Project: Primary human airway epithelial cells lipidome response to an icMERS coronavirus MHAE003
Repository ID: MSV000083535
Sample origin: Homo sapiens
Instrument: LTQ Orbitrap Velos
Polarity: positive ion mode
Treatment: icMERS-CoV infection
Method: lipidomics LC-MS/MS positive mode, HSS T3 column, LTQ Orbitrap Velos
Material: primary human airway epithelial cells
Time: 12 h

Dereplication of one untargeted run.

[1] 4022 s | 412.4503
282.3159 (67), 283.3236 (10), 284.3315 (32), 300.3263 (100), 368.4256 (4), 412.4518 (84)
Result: Assigned ions: 300.3263 C19H42NO+, 284.3315 C19H42N+, 282.3159 C19H40N+. Ion C27H58NO+, likely [M]+ of C27H58NO; structure open. Class: Organonitrogen compounds.

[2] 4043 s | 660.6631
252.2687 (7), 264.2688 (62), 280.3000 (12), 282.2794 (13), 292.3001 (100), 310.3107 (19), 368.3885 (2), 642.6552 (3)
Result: Cer 44:1;O2, C44H87NO3, [M+H-H2O]+; ceramide by its class-specific fragments. Only the total of carbons and double bonds is known.

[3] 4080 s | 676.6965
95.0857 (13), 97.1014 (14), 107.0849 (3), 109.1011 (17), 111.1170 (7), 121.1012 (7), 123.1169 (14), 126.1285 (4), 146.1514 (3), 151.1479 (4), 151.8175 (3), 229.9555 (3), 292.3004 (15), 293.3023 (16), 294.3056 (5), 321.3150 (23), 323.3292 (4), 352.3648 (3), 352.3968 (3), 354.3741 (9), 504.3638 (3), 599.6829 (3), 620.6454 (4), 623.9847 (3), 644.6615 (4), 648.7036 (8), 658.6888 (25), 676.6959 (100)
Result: Formula only (level 4): ion C45H90NO2+; adduct uncertain.

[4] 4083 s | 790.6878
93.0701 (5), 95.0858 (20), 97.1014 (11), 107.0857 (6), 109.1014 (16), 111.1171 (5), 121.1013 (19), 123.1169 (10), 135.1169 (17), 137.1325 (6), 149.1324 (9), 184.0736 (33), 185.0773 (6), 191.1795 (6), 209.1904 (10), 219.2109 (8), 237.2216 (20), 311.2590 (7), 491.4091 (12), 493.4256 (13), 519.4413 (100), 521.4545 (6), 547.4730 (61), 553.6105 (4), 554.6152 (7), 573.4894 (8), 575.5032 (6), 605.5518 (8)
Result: Fragment formulas: 547.4730 C35H63O4+, 519.4413 C33H59O4+. Lipid: TG 46:3 (C49H88O6, [M+NH4]+). Only the total of carbons and double bonds is known.

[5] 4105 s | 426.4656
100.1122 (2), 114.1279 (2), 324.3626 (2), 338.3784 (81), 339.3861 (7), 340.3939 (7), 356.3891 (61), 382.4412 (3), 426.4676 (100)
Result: Fragment formulas: 356.3891 C23H50NO+, 340.3939 C23H50N+, 338.3784 C23H48N+. The ion is C28H60NO+. Class: Organonitrogen compounds.

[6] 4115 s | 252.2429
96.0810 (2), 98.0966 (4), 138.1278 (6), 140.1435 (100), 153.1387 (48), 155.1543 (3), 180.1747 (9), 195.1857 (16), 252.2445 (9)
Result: Assigned ions: 195.1857 C12H23N2+, 180.1747 C12H22N+, 153.1387 C9H17N2+, 140.1435 C9H18N+. Ion C15H30N3+, likely [M+H]+ of C15H29N3; structure open.

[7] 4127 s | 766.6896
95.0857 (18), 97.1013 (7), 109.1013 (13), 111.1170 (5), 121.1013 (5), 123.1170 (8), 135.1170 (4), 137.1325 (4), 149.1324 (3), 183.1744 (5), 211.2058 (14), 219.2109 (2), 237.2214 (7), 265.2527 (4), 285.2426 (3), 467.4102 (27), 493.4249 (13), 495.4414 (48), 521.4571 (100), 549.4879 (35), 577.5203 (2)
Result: Fragment formulas: 549.4879 C35H65O4+, 521.4571 C33H61O4+, 495.4414 C31H59O4+, 467.4102 C29H55O4+. Level 3: TG 44:1 | C47H88O6 | [M+NH4]+. Only the total of carbons and double bonds is known.

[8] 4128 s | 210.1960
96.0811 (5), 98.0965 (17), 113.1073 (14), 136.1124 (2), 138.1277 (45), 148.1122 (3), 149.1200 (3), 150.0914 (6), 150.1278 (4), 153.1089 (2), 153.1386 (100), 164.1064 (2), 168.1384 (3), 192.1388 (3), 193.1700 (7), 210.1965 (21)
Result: Peaks explained: 193.1700 C12H21N2+, 153.1386 C9H17N2+, 138.1277 C9H16N+, 113.1073 C6H13N2+, 98.0965 C6H12N+, 96.0811 C6H10N+. Ion C12H24N3+, likely [M+H]+ of C12H23N3; structure open.

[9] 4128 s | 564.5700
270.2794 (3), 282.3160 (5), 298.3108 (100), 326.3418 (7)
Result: Fragments: 326.3418 C21H44NO+, 298.3108 C19H40NO+, 282.3160 C19H40N+. The ion is C37H74NO2+.

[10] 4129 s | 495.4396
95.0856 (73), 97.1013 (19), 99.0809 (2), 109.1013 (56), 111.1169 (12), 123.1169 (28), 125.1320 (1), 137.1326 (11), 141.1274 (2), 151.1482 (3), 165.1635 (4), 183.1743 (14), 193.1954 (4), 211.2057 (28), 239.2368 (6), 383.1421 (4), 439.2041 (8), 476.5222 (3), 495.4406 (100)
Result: Peaks explained: 109.1013 C8H13+, 95.0856 C7H11+. The ion is C31H59O4+. Class: Glycerolipids. Possibly formed in the source.

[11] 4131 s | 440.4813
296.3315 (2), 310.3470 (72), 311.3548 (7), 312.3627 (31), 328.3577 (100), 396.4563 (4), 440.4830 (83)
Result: Main product ions: 328.3577 C21H46NO+, 312.3627 C21H46N+, 310.3470 C21H44N+. The ion is C29H62NO+.

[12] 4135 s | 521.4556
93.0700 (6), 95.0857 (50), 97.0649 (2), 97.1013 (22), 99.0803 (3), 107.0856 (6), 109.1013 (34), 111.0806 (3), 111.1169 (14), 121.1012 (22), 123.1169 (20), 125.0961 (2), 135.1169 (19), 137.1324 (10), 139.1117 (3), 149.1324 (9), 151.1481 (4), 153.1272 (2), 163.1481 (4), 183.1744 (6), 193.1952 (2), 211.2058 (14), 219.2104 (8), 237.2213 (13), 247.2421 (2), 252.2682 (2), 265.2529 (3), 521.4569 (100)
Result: Fragment formulas: 135.1169 C10H15+, 123.1169 C9H15+, 121.1012 C9H13+, 109.1013 C8H13+, 97.1013 C7H13+, 95.0857 C7H11+. The ion is C33H61O4+. Class: Glycerolipids.

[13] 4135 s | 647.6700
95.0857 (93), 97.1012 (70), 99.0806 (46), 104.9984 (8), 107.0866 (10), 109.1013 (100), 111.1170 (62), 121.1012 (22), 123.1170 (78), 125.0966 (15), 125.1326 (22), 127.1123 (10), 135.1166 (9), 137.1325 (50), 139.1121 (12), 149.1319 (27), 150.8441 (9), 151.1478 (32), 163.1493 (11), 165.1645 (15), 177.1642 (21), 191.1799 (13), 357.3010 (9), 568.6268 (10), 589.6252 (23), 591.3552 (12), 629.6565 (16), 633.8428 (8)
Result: Assigned ions: 123.1170 C9H15+, 109.1013 C8H13+, 95.0857 C7H11+. Ion C44H87O2+, likely [M+H]+ of C44H86O2; structure open.

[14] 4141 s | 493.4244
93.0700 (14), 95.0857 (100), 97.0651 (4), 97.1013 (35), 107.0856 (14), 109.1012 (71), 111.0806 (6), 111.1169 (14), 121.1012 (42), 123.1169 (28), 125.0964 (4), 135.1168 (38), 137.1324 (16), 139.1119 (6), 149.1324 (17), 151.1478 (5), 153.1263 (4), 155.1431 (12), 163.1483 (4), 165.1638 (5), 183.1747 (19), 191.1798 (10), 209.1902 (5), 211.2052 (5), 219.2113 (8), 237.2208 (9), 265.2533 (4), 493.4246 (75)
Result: Peaks explained: 121.1012 C9H13+, 109.1012 C8H13+, 95.0857 C7H11+. The ion is C31H57O4+. Class: Glycerolipids.

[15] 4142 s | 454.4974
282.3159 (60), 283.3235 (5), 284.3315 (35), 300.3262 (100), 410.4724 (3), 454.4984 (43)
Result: Assigned ions: 300.3262 C19H42NO+, 282.3159 C19H40N+. Ion C30H64NO+, likely [M]+ of C30H64NO; structure open.

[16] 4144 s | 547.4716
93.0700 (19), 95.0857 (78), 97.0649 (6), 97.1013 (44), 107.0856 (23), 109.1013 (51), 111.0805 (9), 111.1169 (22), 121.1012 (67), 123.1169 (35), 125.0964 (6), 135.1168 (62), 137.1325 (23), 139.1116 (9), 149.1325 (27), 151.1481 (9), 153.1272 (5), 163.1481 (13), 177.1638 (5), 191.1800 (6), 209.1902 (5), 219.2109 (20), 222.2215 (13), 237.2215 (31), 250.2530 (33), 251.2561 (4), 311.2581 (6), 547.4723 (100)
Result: Fragment formulas: 135.1168 C10H15+, 123.1169 C9H15+, 121.1012 C9H13+, 109.1013 C8H13+, 97.1013 C7H13+, 95.0857 C7H11+. Ion C35H63O4+, likely [M+H-H2O]+ of C35H64O5; structure open. Class: Glycerolipids.

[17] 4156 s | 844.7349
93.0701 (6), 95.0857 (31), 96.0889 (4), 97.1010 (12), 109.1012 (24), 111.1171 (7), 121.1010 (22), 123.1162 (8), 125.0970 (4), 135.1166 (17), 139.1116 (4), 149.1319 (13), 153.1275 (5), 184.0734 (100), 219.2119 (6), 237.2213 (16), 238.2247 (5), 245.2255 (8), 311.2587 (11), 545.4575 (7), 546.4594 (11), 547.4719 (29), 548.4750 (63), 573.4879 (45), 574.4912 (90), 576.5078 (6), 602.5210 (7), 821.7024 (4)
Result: Fragment formulas: 573.4879 C37H65O4+, 547.4719 C35H63O4+, 95.0857 C7H11+. triacylglycerol; TG 50:4; C53H94O6; [M+NH4]+. Only the total of carbons and double bonds is known.

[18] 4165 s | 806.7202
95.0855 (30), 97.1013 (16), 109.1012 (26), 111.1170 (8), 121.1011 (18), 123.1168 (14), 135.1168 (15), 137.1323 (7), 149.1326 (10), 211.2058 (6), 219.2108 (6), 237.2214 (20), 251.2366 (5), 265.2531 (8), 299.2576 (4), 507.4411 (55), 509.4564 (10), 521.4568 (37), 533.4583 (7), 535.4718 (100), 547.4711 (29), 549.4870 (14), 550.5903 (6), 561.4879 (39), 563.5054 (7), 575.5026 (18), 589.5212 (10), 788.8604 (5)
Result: Peaks explained: 561.4879 C36H65O4+, 547.4711 C35H63O4+, 535.4718 C34H63O4+, 521.4568 C33H61O4+, 507.4411 C32H59O4+, 95.0855 C7H11+. Lipid: TG 47:2 (C50H92O6, [M+NH4]+). Only the total of carbons and double bonds is known.

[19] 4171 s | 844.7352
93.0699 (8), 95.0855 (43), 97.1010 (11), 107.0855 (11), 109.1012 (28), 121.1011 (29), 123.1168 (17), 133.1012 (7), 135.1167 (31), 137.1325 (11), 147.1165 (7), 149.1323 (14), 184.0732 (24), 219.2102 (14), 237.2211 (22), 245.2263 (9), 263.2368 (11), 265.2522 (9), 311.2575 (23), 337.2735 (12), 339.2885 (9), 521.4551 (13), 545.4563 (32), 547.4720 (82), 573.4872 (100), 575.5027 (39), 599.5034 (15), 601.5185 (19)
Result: Peaks explained: 575.5027 C37H67O4+, 573.4872 C37H65O4+, 547.4720 C35H63O4+, 545.4563 C35H61O4+, 135.1167 C10H15+, 95.0855 C7H11+. Level 3: TG 50:4 | C53H94O6 | [M+NH4]+. Only the total of carbons and double bonds is known.

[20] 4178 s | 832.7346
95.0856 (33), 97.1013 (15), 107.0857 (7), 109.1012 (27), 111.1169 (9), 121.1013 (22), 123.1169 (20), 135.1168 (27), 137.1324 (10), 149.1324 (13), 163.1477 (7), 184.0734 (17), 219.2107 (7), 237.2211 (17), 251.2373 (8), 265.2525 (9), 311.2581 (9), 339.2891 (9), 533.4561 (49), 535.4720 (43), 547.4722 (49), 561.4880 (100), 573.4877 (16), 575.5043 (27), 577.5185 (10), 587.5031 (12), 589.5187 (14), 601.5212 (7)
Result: Peaks explained: 561.4880 C36H65O4+, 547.4722 C35H63O4+, 533.4561 C34H61O4+. Lipid: TG 49:3 (C52H94O6, [M+NH4]+). Only the total of carbons and double bonds is known.

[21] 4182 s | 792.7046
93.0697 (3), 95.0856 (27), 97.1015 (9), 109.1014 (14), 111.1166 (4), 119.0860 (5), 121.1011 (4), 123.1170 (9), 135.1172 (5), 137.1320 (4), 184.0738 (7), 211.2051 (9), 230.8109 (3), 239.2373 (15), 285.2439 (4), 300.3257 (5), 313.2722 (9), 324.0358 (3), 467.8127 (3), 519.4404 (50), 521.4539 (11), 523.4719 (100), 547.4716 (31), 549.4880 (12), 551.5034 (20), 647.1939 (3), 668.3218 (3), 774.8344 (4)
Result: Assigned ions: 547.4716 C35H63O4+, 523.4719 C33H63O4+, 519.4404 C33H59O4+, 95.0856 C7H11+. Level 3: TG 46:2 | C49H90O6 | [M+NH4]+.

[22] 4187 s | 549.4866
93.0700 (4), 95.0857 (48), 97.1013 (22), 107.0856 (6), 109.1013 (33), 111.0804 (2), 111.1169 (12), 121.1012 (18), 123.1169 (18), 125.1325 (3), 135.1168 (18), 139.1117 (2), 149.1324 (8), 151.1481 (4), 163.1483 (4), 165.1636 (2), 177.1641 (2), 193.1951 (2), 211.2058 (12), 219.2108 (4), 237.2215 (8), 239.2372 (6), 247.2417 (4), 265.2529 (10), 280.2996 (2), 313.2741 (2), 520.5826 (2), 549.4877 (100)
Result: Fragment formulas: 135.1168 C10H15+, 123.1169 C9H15+, 121.1012 C9H13+, 109.1013 C8H13+, 97.1013 C7H13+, 95.0857 C7H11+. The ion is C35H65O4+. Class: Glycerolipids.
